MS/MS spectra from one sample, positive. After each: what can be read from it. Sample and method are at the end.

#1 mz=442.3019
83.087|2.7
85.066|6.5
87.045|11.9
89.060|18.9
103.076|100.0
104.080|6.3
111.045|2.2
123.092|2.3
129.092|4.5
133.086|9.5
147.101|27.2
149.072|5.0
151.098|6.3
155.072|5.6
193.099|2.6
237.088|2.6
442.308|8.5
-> C20H44NO9+; most likely C20H40O9 as [M+NH4]+. No structure assigned. Observed at 4.9 min.
Possible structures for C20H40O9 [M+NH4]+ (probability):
  C=CCOCCOCCOCCOCCOCCOCCOCCOCCOC (0.44)
  COCCOCCOCCOCCOCCOCCOCCC(=O)OC(C)(C)C (0.04)
  C=C(C)OCCOCCOCCOCCOCCOCCOCCOCCOC (in silico) (0.03)
  something else (0.49)
Peak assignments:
  m/z 85.066 C5H9O+
  m/z 87.045 C4H7O2+
  m/z 89.060 C4H9O2+
  m/z 103.076 C5H11O2+
  m/z 129.092 C7H13O2+
  m/z 147.101 C7H15O3+
  m/z 151.098 C6H15O4+

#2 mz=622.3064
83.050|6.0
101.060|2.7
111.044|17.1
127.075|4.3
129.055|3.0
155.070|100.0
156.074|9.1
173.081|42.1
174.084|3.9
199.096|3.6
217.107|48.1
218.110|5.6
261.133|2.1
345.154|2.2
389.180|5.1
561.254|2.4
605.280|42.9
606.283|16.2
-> C28H48NO14+; most likely C28H44O14 as [M+NH4]+. No structure assigned. Class: Carboxylic acids and derivatives. Observed at 4.9 min.
Peak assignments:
  m/z 83.050 C5H7O+
  m/z 111.044 C6H7O2+
  m/z 127.075 C7H11O2+
  m/z 217.107 C10H17O5+
  m/z 389.180 C18H29O9+
  m/z 605.280 C28H45O14+ (loss of NH3)

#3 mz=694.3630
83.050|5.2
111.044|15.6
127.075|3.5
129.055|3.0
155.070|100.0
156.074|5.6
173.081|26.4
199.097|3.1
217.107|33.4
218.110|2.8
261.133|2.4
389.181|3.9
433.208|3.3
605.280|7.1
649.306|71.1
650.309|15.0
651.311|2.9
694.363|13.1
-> No annotation. Observed at 4.9 min.

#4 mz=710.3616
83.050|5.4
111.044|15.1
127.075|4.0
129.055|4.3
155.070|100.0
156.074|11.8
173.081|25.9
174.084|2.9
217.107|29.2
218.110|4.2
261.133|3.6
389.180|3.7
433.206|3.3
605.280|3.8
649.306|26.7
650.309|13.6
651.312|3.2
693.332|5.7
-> C32H56NO16+; most likely C32H52O16 as [M+NH4]+. No structure assigned. Observed at 4.9 min.
Peak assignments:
  m/z 83.050 C5H7O+
  m/z 111.044 C6H7O2+
  m/z 127.075 C7H11O2+
  m/z 129.055 C6H9O3+
  m/z 217.107 C10H17O5+
  m/z 649.306 C30H49O15+ (loss of C2H7NO)
  m/z 693.332 C32H53O16+ (loss of NH3)

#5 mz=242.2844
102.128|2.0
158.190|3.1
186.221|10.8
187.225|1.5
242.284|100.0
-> Ion formula C16H36N+; adduct and structure open. Observed at 4.9 min.
Peak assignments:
  m/z 102.128 C6H16N+
  m/z 158.190 C10H24N+ (loss of C6H12)
  m/z 186.221 C12H28N+ (loss of C4H8)
  m/z 242.284 C16H36N+ (precursor)

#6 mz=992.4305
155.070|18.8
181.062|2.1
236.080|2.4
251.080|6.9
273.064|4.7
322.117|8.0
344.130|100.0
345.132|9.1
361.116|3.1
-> Unknown. Observed at 4.9 min.

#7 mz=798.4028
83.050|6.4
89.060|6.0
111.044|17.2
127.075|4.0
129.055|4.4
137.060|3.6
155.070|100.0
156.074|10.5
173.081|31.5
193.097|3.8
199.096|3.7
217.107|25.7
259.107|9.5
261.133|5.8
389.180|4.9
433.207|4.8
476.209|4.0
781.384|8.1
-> No confident match or formula. Observed at 5.0 min.

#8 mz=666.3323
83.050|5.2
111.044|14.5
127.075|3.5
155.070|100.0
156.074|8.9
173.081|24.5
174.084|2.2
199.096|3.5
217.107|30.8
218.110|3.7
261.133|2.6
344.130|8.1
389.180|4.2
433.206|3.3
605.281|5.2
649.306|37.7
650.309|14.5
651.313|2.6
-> C30H52NO15+; most likely C30H48O15 as [M+NH4]+. No structure assigned. Class: Carboxylic acids and derivatives. Observed at 5.0 min.
Possible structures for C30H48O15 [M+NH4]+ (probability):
  O=C1CCCCC(=O)OCCOCCOC(=O)CCCCC(=O)OCCOCCOC(=O)CCCCC(=O)OCCOCCO1 (in silico) (0.21)
  something else (0.79)
Peak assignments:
  m/z 83.050 C5H7O+
  m/z 111.044 C6H7O2+
  m/z 217.107 C10H17O5+
  m/z 344.130 C22H18NO3+
  m/z 389.180 C18H29O9+
  m/z 605.281 C28H45O14+ (loss of C2H7NO)
  m/z 649.306 C30H49O15+ (loss of NH3)

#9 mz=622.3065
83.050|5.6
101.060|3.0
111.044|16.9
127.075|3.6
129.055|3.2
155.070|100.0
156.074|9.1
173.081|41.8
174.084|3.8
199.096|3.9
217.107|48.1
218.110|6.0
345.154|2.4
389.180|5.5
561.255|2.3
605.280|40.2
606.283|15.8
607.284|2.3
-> C28H48NO14+; most likely C28H44O14 as [M+NH4]+. No structure assigned. Observed at 5.0 min.
Peak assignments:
  m/z 83.050 C5H7O+
  m/z 111.044 C6H7O2+
  m/z 217.107 C10H17O5+
  m/z 389.180 C18H29O9+
  m/z 605.280 C28H45O14+ (loss of NH3)

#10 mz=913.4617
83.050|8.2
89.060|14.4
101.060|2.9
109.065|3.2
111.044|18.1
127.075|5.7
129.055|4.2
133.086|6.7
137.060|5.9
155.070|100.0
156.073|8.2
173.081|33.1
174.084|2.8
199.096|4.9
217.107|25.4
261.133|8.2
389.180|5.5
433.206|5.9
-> Not annotated. Observed at 5.0 min.

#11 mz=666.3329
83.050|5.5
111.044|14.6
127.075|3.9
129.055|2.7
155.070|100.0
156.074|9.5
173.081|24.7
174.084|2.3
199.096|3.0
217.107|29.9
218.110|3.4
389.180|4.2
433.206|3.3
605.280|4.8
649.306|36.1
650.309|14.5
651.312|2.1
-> C30H52NO15+; most likely C30H48O15 as [M+NH4]+. No structure assigned. Observed at 5.1 min.
Possible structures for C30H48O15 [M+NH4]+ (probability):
  O=C1CCCCC(=O)OCCOCCOC(=O)CCCCC(=O)OCCOCCOC(=O)CCCCC(=O)OCCOCCO1 (in silico) (0.21)
  something else (0.79)
Peak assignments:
  m/z 83.050 C5H7O+
  m/z 111.044 C6H7O2+
  m/z 217.107 C10H17O5+
  m/z 389.180 C18H29O9+
  m/z 605.280 C28H45O14+ (loss of C2H7NO)
  m/z 649.306 C30H49O15+ (loss of NH3)

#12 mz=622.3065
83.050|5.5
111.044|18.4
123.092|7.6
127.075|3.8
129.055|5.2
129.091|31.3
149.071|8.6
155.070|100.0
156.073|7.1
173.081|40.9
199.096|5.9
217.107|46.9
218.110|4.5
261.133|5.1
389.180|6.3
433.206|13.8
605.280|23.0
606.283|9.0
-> C28H48NO14+; most likely C28H44O14 as [M+NH4]+. No structure assigned. Observed at 5.1 min.
Peak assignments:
  m/z 83.050 C5H7O+
  m/z 111.044 C6H7O2+
  m/z 129.055 C6H9O3+
  m/z 129.091 C7H13O2+
  m/z 199.096 C10H15O4+
  m/z 217.107 C10H17O5+
  m/z 261.133 C12H21O6+
  m/z 389.180 C18H29O9+
  m/z 433.206 C20H33O10+
  m/z 605.280 C28H45O14+ (loss of NH3)

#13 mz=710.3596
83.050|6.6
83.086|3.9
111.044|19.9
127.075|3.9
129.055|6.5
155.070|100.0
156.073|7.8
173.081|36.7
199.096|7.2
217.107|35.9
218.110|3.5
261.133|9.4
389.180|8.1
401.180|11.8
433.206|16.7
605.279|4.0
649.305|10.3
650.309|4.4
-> C32H56NO16+; most likely C32H52O16 as [M+NH4]+. No structure assigned. Observed at 5.1 min.
Peak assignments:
  m/z 83.050 C5H7O+
  m/z 111.044 C6H7O2+
  m/z 129.055 C6H9O3+
  m/z 199.096 C10H15O4+
  m/z 217.107 C10H17O5+
  m/z 261.133 C12H21O6+
  m/z 389.180 C18H29O9+
  m/z 401.180 C19H29O9+
  m/z 433.206 C20H33O10+
  m/z 605.279 C28H45O14+
  m/z 649.305 C30H49O15+ (loss of C2H7NO)

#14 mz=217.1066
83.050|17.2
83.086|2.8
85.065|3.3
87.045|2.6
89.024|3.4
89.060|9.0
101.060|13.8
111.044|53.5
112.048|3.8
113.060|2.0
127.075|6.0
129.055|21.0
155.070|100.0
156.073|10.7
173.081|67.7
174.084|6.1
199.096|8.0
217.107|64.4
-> Ion formula C10H17O5+; adduct and structure open. Possibly formed in the source. Observed at 5.1 min.
Peak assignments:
  m/z 83.050 C5H7O+
  m/z 89.060 C4H9O2+
  m/z 101.060 C5H9O2+
  m/z 111.044 C6H7O2+
  m/z 127.075 C7H11O2+ (loss of C3H6O3)
  m/z 129.055 C6H9O3+ (loss of C4H8O2)
  m/z 199.096 C10H15O4+ (loss of H2O)
  m/z 217.107 C10H17O5+ (precursor)

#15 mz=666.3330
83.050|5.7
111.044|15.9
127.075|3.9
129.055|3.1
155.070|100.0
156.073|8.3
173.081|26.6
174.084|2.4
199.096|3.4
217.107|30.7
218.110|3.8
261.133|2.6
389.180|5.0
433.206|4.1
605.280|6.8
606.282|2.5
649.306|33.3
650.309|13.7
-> C30H52NO15+; most likely C30H48O15 as [M+NH4]+. No structure assigned. Observed at 5.2 min.
Possible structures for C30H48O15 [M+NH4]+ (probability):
  O=C1CCCCC(=O)OCCOCCOC(=O)CCCCC(=O)OCCOCCOC(=O)CCCCC(=O)OCCOCCO1 (in silico) (0.21)
  something else (0.79)
Peak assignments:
  m/z 83.050 C5H7O+
  m/z 111.044 C6H7O2+
  m/z 217.107 C10H17O5+
  m/z 389.180 C18H29O9+
  m/z 433.206 C20H33O10+
  m/z 605.280 C28H45O14+ (loss of C2H7NO)
  m/z 649.306 C30H49O15+ (loss of NH3)

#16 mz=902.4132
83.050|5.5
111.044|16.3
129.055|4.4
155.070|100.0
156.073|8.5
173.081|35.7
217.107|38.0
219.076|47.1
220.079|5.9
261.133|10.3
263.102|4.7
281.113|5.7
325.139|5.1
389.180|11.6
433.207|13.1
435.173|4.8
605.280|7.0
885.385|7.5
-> Unknown. Observed at 5.2 min.

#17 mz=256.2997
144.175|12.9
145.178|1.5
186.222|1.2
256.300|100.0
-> Ion formula C17H38N+; adduct and structure open. Class: Organonitrogen compounds. Observed at 5.2 min.
Peak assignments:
  m/z 144.175 C9H22N+
  m/z 186.222 C12H28N+ (loss of C5H10)
  m/z 256.300 C17H38N+ (precursor)

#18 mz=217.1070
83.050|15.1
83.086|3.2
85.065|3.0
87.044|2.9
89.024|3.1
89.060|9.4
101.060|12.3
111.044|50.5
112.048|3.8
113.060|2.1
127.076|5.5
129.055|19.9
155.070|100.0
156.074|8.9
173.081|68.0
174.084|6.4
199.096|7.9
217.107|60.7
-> Ion formula C10H17O5+; adduct and structure open. Possibly formed in the source. Observed at 5.2 min.
Peak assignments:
  m/z 83.050 C5H7O+
  m/z 89.060 C4H9O2+
  m/z 101.060 C5H9O2+
  m/z 111.044 C6H7O2+
  m/z 127.076 C7H11O2+ (loss of C3H6O3)
  m/z 129.055 C6H9O3+ (loss of C4H8O2)
  m/z 199.096 C10H15O4+ (loss of H2O)
  m/z 217.107 C10H17O5+ (precursor)

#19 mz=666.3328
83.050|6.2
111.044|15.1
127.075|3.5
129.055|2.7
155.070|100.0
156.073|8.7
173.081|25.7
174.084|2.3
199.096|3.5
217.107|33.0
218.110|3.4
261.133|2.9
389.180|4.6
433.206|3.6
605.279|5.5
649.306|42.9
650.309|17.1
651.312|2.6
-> C30H52NO15+; most likely C30H48O15 as [M+NH4]+. No structure assigned. Observed at 5.3 min.
Possible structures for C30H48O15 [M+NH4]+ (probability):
  O=C1CCCCC(=O)OCCOCCOC(=O)CCCCC(=O)OCCOCCOC(=O)CCCCC(=O)OCCOCCO1 (in silico) (0.21)
  something else (0.79)
Peak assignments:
  m/z 83.050 C5H7O+
  m/z 111.044 C6H7O2+
  m/z 217.107 C10H17O5+
  m/z 389.180 C18H29O9+
  m/z 605.279 C28H45O14+ (loss of C2H7NO)
  m/z 649.306 C30H49O15+ (loss of NH3)

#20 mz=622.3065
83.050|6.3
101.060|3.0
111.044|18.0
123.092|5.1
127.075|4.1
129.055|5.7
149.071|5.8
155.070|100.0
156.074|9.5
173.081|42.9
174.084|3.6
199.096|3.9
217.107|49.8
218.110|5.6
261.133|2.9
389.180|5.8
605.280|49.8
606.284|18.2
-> C28H48NO14+; most likely C28H44O14 as [M+NH4]+. No structure assigned. Observed at 5.3 min.
Peak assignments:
  m/z 83.050 C5H7O+
  m/z 111.044 C6H7O2+
  m/z 127.075 C7H11O2+
  m/z 129.055 C6H9O3+
  m/z 217.107 C10H17O5+
  m/z 389.180 C18H29O9+
  m/z 605.280 C28H45O14+ (loss of NH3)

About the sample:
Organism: Homo sapiens
Mass spectrometer: Q Exactive
Study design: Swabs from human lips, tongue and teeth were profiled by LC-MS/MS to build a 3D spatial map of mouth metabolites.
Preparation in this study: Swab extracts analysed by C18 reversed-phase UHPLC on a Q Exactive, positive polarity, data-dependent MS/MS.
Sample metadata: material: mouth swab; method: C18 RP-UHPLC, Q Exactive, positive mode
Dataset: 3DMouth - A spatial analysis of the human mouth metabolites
Keywords: Human, Swab, Mouth, Teeth
